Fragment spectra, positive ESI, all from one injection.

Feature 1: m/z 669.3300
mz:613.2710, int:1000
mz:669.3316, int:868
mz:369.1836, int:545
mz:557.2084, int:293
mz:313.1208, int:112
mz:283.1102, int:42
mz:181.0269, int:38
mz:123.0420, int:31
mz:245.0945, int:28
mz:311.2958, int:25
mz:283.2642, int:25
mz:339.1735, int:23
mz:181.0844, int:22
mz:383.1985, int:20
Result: Assigned ions: 613.2710 C32H34FN8O4+, 557.2084 C28H26FN8O4+. The ion is best explained as C36H42FN8O4+. tR 8.4 min.

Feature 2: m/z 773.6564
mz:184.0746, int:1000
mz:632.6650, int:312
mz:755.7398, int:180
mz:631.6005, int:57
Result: Fragments are those of a sphingomyelin. Mass fits SM 39:1;O2, C44H89N2O6P, as [M+H]+. tR 22.4 min.

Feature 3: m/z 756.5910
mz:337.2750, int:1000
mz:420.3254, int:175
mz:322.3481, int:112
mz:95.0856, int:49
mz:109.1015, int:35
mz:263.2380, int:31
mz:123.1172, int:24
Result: The ion is C43H83NO7P+. Class: Glycerophospholipids. Confidence 1.00. tR 23.3 min.

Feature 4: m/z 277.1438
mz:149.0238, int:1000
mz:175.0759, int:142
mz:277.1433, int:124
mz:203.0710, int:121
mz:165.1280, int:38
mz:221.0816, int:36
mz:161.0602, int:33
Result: C16H21O4+; most likely C16H20O4 as [M+H]+. No structure assigned. Confidence 0.70. tR 3.9 min.

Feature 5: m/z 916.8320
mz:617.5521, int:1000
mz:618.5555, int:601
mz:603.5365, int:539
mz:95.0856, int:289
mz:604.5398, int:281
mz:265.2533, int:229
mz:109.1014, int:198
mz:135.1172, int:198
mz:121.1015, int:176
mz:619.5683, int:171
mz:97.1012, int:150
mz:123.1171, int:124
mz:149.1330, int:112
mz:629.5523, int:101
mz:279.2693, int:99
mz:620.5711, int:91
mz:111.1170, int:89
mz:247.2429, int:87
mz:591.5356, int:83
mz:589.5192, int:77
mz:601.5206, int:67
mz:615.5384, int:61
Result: Level 3: TG 55:3 | C58H106O6 | [M+NH4]+. Only the total of carbons and double bonds is known. tR 28.5 min.

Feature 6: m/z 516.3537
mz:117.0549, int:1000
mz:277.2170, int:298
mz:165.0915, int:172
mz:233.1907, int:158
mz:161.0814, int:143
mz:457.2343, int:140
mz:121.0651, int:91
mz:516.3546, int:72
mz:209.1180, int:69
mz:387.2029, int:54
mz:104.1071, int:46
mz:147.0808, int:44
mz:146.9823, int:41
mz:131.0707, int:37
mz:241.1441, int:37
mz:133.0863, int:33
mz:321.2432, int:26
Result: C27H50NO8+; most likely C27H46O8 as [M+NH4]+. No structure assigned. Class: Benzene and substituted derivatives. Confidence 0.98. tR 6.4 min.
Possible structures for C27H46O8 [M+NH4]+ (probability): COC(=O)COCCOCCOCCOCCOCCOc1ccc(C(C)(C)CC(C)(C)C)cc1 (in silico), p=0.23; not listed, p=0.77

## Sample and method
Instrument: LTQ Velos ETD
Study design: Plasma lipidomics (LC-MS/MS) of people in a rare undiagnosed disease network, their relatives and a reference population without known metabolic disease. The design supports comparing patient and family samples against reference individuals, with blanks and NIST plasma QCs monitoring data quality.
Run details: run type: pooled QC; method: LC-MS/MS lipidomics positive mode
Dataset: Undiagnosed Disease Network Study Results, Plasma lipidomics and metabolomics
